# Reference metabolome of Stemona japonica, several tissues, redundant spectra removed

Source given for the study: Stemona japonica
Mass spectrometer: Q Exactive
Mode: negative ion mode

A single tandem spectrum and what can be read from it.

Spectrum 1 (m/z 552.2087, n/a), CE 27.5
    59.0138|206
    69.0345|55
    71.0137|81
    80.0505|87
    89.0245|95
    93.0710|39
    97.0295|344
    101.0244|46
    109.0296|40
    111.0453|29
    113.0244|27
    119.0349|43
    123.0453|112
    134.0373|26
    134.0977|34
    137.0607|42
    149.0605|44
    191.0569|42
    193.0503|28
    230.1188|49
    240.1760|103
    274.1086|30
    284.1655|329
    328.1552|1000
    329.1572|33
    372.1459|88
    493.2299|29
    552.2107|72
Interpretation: Best ion formula, uncertain: C26H34NO12-.
